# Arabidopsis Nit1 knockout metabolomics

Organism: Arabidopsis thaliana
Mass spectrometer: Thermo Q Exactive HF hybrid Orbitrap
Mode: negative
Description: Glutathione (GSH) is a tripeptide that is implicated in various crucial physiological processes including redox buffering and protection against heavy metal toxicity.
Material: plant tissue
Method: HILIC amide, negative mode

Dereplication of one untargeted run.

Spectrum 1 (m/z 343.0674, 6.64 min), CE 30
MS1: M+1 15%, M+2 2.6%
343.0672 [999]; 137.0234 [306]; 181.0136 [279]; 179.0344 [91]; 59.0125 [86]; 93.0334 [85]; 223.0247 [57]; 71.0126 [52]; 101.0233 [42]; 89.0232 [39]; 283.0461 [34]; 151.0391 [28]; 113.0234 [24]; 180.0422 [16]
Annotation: Ion formula C14H15O10-; adduct and structure open. (p = 0.99).
Annotated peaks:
- 59.0125 = C2H3O2-
- 71.0126 = C3H3O2-
- 89.0232 = C3H5O3-
- 93.0334 = C6H5O-
- 101.0233 = C4H5O3-
- 113.0234 = C5H5O3-
- 137.0234 = C7H5O3-
- 151.0391 = C8H7O3-
- 179.0344 = C9H7O4-
- 181.0136 = C8H5O5-
- 223.0247 = C10H7O6-
- 283.0461 = C12H11O8- (loss of C2H4O2)
- 343.0672 = precursor

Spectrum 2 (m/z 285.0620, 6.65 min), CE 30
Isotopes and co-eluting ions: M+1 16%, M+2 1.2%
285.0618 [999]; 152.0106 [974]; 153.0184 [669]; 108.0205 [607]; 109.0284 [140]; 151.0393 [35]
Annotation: Ion formula C12H13O8-; adduct and structure open. Likely class: Organooxygen compounds. (p = 1.00).
Annotated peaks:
- 109.0284 = C6H5O2-
- 153.0184 = C7H5O4-
- 285.0618 = precursor

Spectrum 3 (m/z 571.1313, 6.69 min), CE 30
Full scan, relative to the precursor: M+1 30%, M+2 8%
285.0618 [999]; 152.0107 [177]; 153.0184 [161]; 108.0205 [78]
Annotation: Ion formula C24H27O16-; adduct and structure open. Likely class: Organooxygen compounds. (p = 0.92).
Annotated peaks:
- 153.0184 = C7H5O4-
- 285.0618 = C12H13O8-

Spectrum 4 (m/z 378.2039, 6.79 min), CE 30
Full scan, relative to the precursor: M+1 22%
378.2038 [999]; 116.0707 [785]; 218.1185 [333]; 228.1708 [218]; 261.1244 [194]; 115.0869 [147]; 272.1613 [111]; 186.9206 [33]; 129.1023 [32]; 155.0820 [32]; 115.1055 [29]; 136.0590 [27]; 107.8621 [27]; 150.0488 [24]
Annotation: Ion formula C19H28N3O5-; adduct and structure open. (p = 1.00).
Annotated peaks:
- 115.0869 = C5H11N2O-
- 116.0707 = C5H10NO2-
- 129.1023 = C6H13N2O-
- 155.0820 = C7H11N2O2-
- 218.1185 = C13H16NO2-
- 228.1708 = C11H22N3O2-
- 378.2038 = precursor

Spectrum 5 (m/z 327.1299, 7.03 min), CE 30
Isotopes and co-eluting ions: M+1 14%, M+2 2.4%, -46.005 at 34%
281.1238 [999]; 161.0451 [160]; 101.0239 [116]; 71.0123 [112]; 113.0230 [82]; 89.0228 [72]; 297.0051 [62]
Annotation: Ion formula C12H23O10-; adduct and structure open. (p = 1.00).
Annotated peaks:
- 71.0123 = C3H3O2-
- 89.0228 = C3H5O3-
- 101.0239 = C4H5O3-
- 113.0230 = C5H5O3-
- 161.0451 = C6H9O5-
- 281.1238 = C11H21O8- (loss of CH2O2)

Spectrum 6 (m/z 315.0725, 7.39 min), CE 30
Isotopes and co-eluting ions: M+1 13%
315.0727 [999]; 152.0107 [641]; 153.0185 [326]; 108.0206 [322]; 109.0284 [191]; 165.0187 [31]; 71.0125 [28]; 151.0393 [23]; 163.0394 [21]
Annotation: C13H15O9-; most likely C13H16O9 as [M-H]-. No structure assigned. Likely class: Organooxygen compounds. (p = 1.00).
Structure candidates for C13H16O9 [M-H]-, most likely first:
- gentisic acid 5-O-beta-glucoside, O=C(O)c1cc(OC2OC(CO)C(O)C(O)C2O)ccc1O, p=15%
- Protocatechuic acid 4-O-beta-glucoside, O=C(O)c1ccc(OC2OC(CO)C(O)C(O)C2O)c(O)c1, p=4%
- 2,3-dihydroxybenzoic acid 3-O-glucoside, O=C(O)c1cccc(OC2OC(CO)C(O)C(O)C2O)c1O, p=3%
- 2,5-dihydroxybenzoic acid 2-O-glucoside, O=C(O)c1cc(O)ccc1OC1OC(CO)C(O)C(O)C1O, p=3%
- other, p=75%
Annotated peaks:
- 71.0125 = C3H3O2-
- 109.0284 = C6H5O2-
- 153.0185 = C7H5O4-
- 165.0187 = C8H5O4-
- 315.0727 = precursor

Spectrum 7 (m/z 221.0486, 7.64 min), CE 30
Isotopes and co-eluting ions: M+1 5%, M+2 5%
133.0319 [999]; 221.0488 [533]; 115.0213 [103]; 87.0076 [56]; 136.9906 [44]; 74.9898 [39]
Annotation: Ion formula probably C8H13O5S-. (p = 0.64).
Annotated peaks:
- 87.0076 = C3H3O3-
- 115.0213 = C5H7OS-
- 133.0319 = C5H9O2S- (loss of C3H4O3)
- 136.9906 = C3H5O4S- (loss of C5H8O)
- 221.0488 = precursor

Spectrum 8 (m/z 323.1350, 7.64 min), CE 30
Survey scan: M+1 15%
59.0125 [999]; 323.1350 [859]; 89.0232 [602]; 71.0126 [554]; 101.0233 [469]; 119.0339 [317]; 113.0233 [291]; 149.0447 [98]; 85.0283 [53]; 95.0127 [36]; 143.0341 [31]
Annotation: C13H23O9-; most likely C13H24O9 as [M-H]-. No structure assigned. (p = 0.97).
Annotated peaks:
- 59.0125 = C2H3O2-
- 71.0126 = C3H3O2-
- 85.0283 = C4H5O2-
- 89.0232 = C3H5O3-
- 101.0233 = C4H5O3-
- 113.0233 = C5H5O3-
- 119.0339 = C4H7O4-
- 149.0447 = C5H9O5-
- 323.1350 = precursor

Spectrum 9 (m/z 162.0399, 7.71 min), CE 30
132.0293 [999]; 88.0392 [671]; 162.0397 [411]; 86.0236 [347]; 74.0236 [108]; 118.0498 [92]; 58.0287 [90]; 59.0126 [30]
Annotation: C5H8NO5-; most likely C5H9NO5 as [M-H]-. No structure assigned. Likely class: Carboxylic acids and derivatives. (p = 0.99).
Structure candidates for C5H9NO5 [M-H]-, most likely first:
- 2-(2,3-dihydroxypropanoylamino)acetic acid, O=C(O)CNC(=O)C(O)CO (in silico), p=20%
- other, p=80%
Annotated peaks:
- 58.0287 = C2H4NO-
- 74.0236 = C2H4NO2- (loss of C3H4O3)
- 86.0236 = C3H4NO2- (loss of C2H4O3)
- 88.0392 = C3H6NO2- (loss of C2H2O3)
- 118.0498 = C4H8NO3- (loss of CO2)
- 132.0293 = C4H6NO4- (loss of CH2O)
- 162.0397 = precursor

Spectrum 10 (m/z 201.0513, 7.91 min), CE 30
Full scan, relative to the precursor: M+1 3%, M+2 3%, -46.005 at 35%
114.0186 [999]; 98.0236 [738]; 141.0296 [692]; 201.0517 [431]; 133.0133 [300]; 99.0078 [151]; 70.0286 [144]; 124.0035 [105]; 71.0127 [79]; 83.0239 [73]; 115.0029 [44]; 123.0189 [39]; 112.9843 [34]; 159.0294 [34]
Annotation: Ion formula probably C7H9N2O5-. (p = 0.82).
Annotated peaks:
- 70.0286 = C3H4NO-
- 71.0127 = C3H3O2-
- 83.0239 = C3H3N2O-
- 98.0236 = C4H4NO2-
- 99.0078 = C4H3O3-
- 114.0186 = C4H4NO3- (loss of C3H5NO2)
- 115.0029 = C4H3O4- (loss of C3H6N2O)
- 133.0133 = C4H5O5- (loss of C3H4N2)
- 141.0296 = C5H5N2O3- (loss of C2H4O2)
- 201.0517 = precursor

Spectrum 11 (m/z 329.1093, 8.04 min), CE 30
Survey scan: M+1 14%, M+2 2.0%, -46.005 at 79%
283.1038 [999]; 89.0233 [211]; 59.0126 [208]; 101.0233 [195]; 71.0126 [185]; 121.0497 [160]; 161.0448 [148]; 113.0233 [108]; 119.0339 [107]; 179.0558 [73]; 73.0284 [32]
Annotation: Ion formula C11H21O11-; adduct and structure open. (p = 1.00).
Annotated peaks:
- 59.0126 = C2H3O2-
- 71.0126 = C3H3O2-
- 89.0233 = C3H5O3-
- 101.0233 = C4H5O3-
- 113.0233 = C5H5O3-
- 119.0339 = C4H7O4-
- 121.0497 = C4H9O4-
- 161.0448 = C6H9O5-
- 179.0558 = C6H11O6-
- 283.1038 = C10H19O9- (loss of CH2O2)

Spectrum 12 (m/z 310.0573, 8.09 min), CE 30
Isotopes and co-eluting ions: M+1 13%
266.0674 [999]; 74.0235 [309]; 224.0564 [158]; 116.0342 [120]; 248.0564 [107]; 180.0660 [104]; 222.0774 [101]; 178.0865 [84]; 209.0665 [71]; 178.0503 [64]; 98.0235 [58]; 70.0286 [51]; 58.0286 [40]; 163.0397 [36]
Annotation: C13H12NO8-; most likely C13H13NO8 as [M-H]-. No structure assigned. Likely class: Carboxylic acids and derivatives. (p = 0.73).
Annotated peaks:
- 58.0286 = C2H4NO-
- 70.0286 = C3H4NO-
- 74.0235 = C2H4NO2-
- 98.0235 = C4H4NO2-
- 116.0342 = C4H6NO3-
- 178.0503 = C9H8NO3-
- 178.0865 = C10H12NO2-
- 180.0660 = C9H10NO3-
- 222.0774 = C11H12NO4- (loss of C2O4)
- 224.0564 = C10H10NO5- (loss of C3H2O3)
- 248.0564 = C12H10NO5- (loss of CH2O3)
- 266.0674 = C12H12NO6- (loss of CO2)
